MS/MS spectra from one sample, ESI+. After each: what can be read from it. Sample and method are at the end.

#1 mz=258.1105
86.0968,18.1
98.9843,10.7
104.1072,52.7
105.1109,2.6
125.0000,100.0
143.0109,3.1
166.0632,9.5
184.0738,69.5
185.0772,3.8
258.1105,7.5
Losses: C3H6O2 (methyl acetate or propionic acid) to 184.0738. Marker ions: 184.0738 phosphocholine head group, 104.1072 choline. C8H20NO6P, seen as [M+H]+. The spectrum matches Glycero-3-phosphocholine, C[N+](C)(C)CCOP(=O)([O-])OCC(O)CO (MSI level 2). Belongs to Glycerophospholipids. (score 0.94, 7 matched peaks). Eluted at 16 s.

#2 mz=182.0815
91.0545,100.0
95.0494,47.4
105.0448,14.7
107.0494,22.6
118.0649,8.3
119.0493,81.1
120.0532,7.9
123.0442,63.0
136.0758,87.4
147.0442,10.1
Fragment formulas: 136.0758 C8H10NO+, 119.0493 C8H7O+, 91.0545 C7H7+. [M+H]+ of Tyrosine (C9H11NO3); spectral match. NC(Cc1ccc(O)cc1)C(=O)O. Belongs to Organic acids and derivatives / Carboxylic acids and derivatives. Eluted at 20 s.

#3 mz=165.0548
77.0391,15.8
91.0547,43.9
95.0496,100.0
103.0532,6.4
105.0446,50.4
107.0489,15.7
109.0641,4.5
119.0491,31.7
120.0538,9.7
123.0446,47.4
Assigned ions: 123.0446 C7H7O2+, 95.0496 C6H7O+. Composition C9H9O3+; not identified further. Eluted at 21 s.

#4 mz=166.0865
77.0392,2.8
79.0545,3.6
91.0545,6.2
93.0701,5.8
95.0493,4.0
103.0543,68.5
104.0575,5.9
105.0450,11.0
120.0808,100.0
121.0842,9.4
Fragment formulas: 120.0808 C8H10N+, 103.0543 C8H7+, 95.0493 C6H7O+, 93.0701 C7H9+, 91.0545 C7H7+, 79.0545 C6H7+. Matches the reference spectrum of Phenylalanine. Formula C9H11NO2, ion [M+H]+, structure NC(Cc1ccccc1)C(=O)O. Belongs to Organic acids and derivatives > Carboxylic acids and derivatives. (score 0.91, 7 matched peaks). Eluted at 32 s.

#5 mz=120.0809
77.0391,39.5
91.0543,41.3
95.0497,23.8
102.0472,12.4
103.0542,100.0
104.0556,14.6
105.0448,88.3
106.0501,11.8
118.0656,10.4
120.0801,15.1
Fragments: 103.0542 C8H7+, 91.0543 C7H7+. Composition C8H10N+; not identified further. Possibly formed in the source. Eluted at 32 s.

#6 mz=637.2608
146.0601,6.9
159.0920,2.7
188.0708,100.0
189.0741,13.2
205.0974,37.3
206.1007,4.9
No confident match or formula. Eluted at 56 s.

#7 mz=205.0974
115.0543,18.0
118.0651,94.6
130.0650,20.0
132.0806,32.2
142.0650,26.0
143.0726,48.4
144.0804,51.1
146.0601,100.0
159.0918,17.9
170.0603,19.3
Fragments: 146.0601 C9H8NO+, 144.0804 C10H10N+, 132.0806 C9H10N+, 118.0651 C8H8N+. [M+H]+ of Tryptophan (C11H12N2O2); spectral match. NC(Cc1c[nH]c2ccccc12)C(=O)O. Belongs to Organoheterocyclic compounds / Indoles and derivatives. Co-elutes with scan 6, which gives this ion as a fragment: possibly formed in the source. Eluted at 56 s.

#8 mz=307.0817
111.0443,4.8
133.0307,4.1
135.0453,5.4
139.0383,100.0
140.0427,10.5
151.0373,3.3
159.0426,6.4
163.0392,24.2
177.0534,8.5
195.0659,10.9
Epigallocatechin, C15H14O7, [M+H]+, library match (level 2). SMILES Oc1cc(O)c2c(c1)OC(c1cc(O)c(O)c(O)c1)C(O)C2. Class: Phenylpropanoids and polyketides / Flavonoids. Eluted at 90 s.

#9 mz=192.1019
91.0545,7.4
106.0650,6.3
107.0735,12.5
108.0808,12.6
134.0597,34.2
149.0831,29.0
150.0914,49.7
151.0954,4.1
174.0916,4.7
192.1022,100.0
Fragment formulas: 150.0914 C9H12NO+, 134.0597 C8H8NO+. Composition C11H14NO2+; not identified further. Likely class: Pyridines and derivatives. Eluted at 163 s.

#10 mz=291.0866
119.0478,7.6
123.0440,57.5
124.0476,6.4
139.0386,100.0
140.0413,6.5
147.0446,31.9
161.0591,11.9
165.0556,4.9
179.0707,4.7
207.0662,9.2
Fragment formulas: 179.0707 C10H11O3+, 161.0591 C10H9O2+, 147.0446 C9H7O2+, 139.0386 C7H7O3+, 123.0440 C7H7O2+. Neutral formula C15H14O6 ([M+H]+); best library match epicatechin, SMILES c1(O)cc(O)c2c(c1)OC(c1ccc(O)c(O)c1)C(O)C2. Ambiguous: 3`,4,4`,5,7-Pentahydroxyflavan (Oc1cc(O)c2c(c1)OC(c1ccc(O)c(O)c1)CC2O) fits too. Belongs to Phenylpropanoids and polyketides > Flavonoids. Eluted at 186 s.

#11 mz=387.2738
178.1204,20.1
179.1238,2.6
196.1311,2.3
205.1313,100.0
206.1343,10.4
Assigned ions: 205.1313 C10H18N2NaO+, 178.1204 C9H17NNaO+. Composition C20H36N4NaO2+; not identified further. Eluted at 247 s.

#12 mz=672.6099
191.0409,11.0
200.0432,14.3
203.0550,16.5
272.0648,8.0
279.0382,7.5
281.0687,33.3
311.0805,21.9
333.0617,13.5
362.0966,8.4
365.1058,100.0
Unassigned. Eluted at 262 s.

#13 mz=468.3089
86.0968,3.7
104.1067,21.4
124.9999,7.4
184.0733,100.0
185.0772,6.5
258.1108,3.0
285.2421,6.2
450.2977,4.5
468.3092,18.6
Fragments: 184.0733 C5H15NO4P+, 104.1067 C5H14NO+. Fragments are those of a lysophosphatidylcholine. Mass fits LPC 14:0, C22H46NO7P, as [M+H]+. Eluted at 384 s.

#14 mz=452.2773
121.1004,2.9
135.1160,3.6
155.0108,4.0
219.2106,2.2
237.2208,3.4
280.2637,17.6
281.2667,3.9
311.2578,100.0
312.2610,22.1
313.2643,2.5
Main product ions: 311.2578 C19H35O3+, 280.2637 C18H34NO+, 155.0108 C3H8O5P+. LPE 16:1, C21H42NO7P, [M+H]+; lysophosphatidylethanolamine by its class-specific fragments. Eluted at 394 s.

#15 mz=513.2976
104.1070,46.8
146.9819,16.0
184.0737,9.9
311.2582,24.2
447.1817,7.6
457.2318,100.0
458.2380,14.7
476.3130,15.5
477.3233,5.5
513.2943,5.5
Not annotated. Eluted at 398 s.

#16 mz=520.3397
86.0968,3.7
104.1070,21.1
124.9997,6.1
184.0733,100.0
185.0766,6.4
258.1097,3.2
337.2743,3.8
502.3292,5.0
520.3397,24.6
Fragments: 184.0733 C5H15NO4P+, 124.9997 C2H6O4P+, 104.1070 C5H14NO+. LPC 18:2, C26H50NO7P, [M+H]+; lysophosphatidylcholine by its class-specific fragments. Eluted at 408 s.

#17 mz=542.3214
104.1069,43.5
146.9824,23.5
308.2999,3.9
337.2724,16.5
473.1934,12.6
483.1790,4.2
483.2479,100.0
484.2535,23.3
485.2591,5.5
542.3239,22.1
Main product ions: 483.2479 C23H41NaO7P+, 146.9824 C2H5NaO4P+, 104.1069 C5H14NO+. C26H50NNaO7P+; most likely C26H50NO7P as [M+Na]+. No structure assigned. Likely class: Glycerophospholipids. Eluted at 411 s.

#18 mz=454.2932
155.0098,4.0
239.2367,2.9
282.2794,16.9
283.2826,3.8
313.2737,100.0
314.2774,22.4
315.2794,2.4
Main product ions: 313.2737 C19H37O3+, 282.2794 C18H36NO+. LPE 16:0, C21H44NO7P, [M+H]+; lysophosphatidylethanolamine by its class-specific fragments. Eluted at 418 s.

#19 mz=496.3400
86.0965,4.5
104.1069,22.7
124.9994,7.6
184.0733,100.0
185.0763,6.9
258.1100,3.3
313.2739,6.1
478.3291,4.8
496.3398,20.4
Fragments: 184.0733 C5H15NO4P+, 104.1069 C5H14NO+. Level 3: LPC 16:0 | C24H50NO7P | [M+H]+. Eluted at 421 s.

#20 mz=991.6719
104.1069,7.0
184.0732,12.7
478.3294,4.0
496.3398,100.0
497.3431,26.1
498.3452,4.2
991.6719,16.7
Fragments: 184.0732 C5H15NO4P+, 104.1069 C5H14NO+. Composition C48H101N2O14P2+; not identified further. Likely class: Glycerophospholipids. Eluted at 422 s.

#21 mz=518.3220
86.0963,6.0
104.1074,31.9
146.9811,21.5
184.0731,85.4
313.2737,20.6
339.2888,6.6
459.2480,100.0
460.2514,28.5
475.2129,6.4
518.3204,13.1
Fragment formulas: 459.2480 C21H41NaO7P+, 313.2737 C19H37O3+, 146.9811 C2H5NaO4P+, 104.1074 C5H14NO+. [M+Na]+ of LPC 16:0, C24H50NO7P. Eluted at 422 s.

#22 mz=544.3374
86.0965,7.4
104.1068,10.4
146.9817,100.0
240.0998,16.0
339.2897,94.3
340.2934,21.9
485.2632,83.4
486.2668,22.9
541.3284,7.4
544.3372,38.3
Fragments: 485.2632 C23H43NaO7P+, 339.2897 C21H39O3+, 146.9817 C2H5NaO4P+. C26H52NNaO7P+; most likely C26H52NO7P as [M+Na]+. No structure assigned. Likely class: Glycerophospholipids. Eluted at 425 s.

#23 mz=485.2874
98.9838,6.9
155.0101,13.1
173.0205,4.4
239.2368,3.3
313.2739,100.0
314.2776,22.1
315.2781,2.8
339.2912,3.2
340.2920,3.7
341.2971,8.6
Main product ions: 313.2739 C19H37O3+, 239.2368 C16H31O+, 173.0205 C3H10O6P+, 155.0101 C3H8O5P+. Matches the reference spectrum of LPG 16:0: C22H45O9P, ion [M+H]+. Compound class: lysophosphatidylglycerol. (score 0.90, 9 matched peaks). Eluted at 427 s.

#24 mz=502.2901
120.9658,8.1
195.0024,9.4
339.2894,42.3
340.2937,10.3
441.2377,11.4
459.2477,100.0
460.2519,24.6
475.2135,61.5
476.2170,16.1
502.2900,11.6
Main product ions: 459.2477 C21H41NaO7P+, 441.2377 C21H39NaO6P+, 339.2894 C21H39O3+, 195.0024 C3H9NaO6P+. C23H46NNaO7P+; most likely C23H46NO7P as [M+Na]+. No structure assigned. Likely class: Glycerophospholipids. Eluted at 429 s.

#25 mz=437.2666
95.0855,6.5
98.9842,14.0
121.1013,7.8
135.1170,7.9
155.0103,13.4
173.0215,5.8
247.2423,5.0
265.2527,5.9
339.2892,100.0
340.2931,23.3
Neutral losses: H3O4P (phosphoric acid) to 339.2892. C21H41O7P, [M+H]+: LPA 18:1 or an isomer (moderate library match). Double-bond position and branching are not determined. Class: lysophosphatidic acid. Eluted at 449 s.

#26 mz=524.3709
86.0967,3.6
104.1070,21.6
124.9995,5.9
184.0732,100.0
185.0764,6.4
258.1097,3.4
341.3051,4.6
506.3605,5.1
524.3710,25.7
Peaks explained: 184.0732 C5H15NO4P+, 124.9995 C2H6O4P+, 104.1070 C5H14NO+. Level 3: LPC 18:0 | C26H54NO7P | [M+H]+. Eluted at 459 s.

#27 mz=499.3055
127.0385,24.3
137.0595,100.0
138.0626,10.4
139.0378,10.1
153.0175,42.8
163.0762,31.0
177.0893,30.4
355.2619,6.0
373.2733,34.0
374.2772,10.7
No annotation. Eluted at 466 s.

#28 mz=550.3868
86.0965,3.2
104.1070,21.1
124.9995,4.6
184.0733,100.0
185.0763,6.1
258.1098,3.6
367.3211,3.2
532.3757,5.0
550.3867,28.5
Fragment formulas: 532.3757 C28H55NO6P+, 184.0733 C5H15NO4P+, 104.1070 C5H14NO+. Lipid: LPC 20:1 (C28H56NO7P, [M+H]+). Eluted at 467 s.

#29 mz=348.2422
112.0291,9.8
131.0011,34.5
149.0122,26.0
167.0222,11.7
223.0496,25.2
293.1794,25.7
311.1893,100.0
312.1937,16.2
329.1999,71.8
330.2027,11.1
Not annotated. Eluted at 476 s.

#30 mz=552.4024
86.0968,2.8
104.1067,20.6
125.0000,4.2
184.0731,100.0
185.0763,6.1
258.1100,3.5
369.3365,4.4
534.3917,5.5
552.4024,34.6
Peaks explained: 534.3917 C28H57NO6P+, 184.0731 C5H15NO4P+, 104.1067 C5H14NO+. Lipid: LPC 20:0 (C28H58NO7P, [M+H]+). Branching and the place of the chain on the backbone are not determined. Eluted at 498 s.

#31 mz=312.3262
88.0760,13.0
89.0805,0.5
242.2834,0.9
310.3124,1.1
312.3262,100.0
Assigned ions: 242.2834 C16H36N+, 88.0760 C4H10NO+. C20H42NO+; most likely C20H41NO as [M+H]+. No structure assigned. Eluted at 565 s.
Candidates for C20H41NO [M+H]+, with the chance of each: 0.07 N-hexadecylbutanamide, CCCCCCCCCCCCCCCCNC(=O)CCC; 0.05 N-hexadecyl-2-methylpropanamide, CCCCCCCCCCCCCCCCNC(=O)C(C)C; 0.88 something else

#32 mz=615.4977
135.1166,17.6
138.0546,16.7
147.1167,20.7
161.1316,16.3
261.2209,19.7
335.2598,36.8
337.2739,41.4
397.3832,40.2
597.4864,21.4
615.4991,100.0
Peaks explained: 397.3832 C29H49+, 337.2739 C21H37O3+. Best ion formula, uncertain: C39H67O5+. Eluted at 570 s.

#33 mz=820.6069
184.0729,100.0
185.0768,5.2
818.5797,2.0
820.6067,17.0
Unassigned. Eluted at 574 s.

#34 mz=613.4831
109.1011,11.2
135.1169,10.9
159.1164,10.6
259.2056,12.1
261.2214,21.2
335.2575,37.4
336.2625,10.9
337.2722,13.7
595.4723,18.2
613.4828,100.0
Assigned ions: 595.4723 C39H63O4+, 337.2722 C21H37O3+, 335.2575 C21H35O3+, 261.2214 C18H29O+, 259.2056 C18H27O+, 109.1011 C8H13+. C39H65O5+; most likely C39H64O5 as [M+H]+. No structure assigned. Likely class: Glycerolipids. Eluted at 576 s.

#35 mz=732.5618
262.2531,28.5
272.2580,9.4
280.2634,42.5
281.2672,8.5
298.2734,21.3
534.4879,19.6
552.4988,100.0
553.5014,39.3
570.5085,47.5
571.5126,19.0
Peaks explained: 570.5085 C34H68NO5+, 552.4988 C34H66NO4+, 534.4879 C34H64NO3+, 298.2734 C18H36NO2+, 280.2634 C18H34NO+, 262.2531 C18H32N+. C40H78NO10+; most likely C40H77NO10 as [M+H]+. No structure assigned. Likely class: Sphingolipids. Eluted at 578 s.

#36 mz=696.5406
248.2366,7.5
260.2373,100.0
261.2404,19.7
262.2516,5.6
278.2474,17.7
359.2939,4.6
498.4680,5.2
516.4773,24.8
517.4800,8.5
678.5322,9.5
Peaks explained: 516.4773 C34H62NO2+, 260.2373 C18H30N+. C40H74NO8+; most likely C40H73NO8 as [M+H]+. No structure assigned. Likely class: Sphingolipids. Eluted at 587 s.

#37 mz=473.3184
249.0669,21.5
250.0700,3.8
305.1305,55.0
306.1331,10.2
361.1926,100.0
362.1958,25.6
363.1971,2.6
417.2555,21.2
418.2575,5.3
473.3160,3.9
Assigned ions: 417.2555 C25H38O3P+, 361.1926 C21H30O3P+, 305.1305 C17H22O3P+, 249.0669 C13H14O3P+. C29H46O3P+; most likely C29H45O3P as [M+H]+. No structure assigned. Likely class: Benzene and substituted derivatives. Eluted at 588 s.
Candidates for C29H45O3P [M+H]+, with the chance of each: 0.25 CC(C)(C)c1ccc(OP(C)(=O)Oc2ccc(C(C)(C)C)cc2C(C)(C)C)c(C(C)(C)C)c1; 0.14 bis(2,4-ditert-butylphenyl) methyl phosphite, COP(Oc1ccc(C(C)(C)C)cc1C(C)(C)C)Oc1ccc(C(C)(C)C)cc1C(C)(C)C; 0.11 Cc1cc(C(C)(C)C)c(OP(O)Oc2ccc(C(C)(C)C)cc2C(C)(C)C)c(C(C)(C)C)c1; 0.50 something else

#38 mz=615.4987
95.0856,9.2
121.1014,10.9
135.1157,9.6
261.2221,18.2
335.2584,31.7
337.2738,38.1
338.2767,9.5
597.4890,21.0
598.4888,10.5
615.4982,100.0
Main product ions: 597.4890 C39H65O4+, 337.2738 C21H37O3+, 335.2584 C21H35O3+, 261.2221 C18H29O+. Best ion formula, uncertain: C39H67O5+. Eluted at 596 s.

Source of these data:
Source given for the study: food metagenome
Instrument: maXis
Run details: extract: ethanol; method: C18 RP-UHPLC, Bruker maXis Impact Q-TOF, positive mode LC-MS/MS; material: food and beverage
Dataset: Global Foodomics dataset 3500
Keywords: food
Accession: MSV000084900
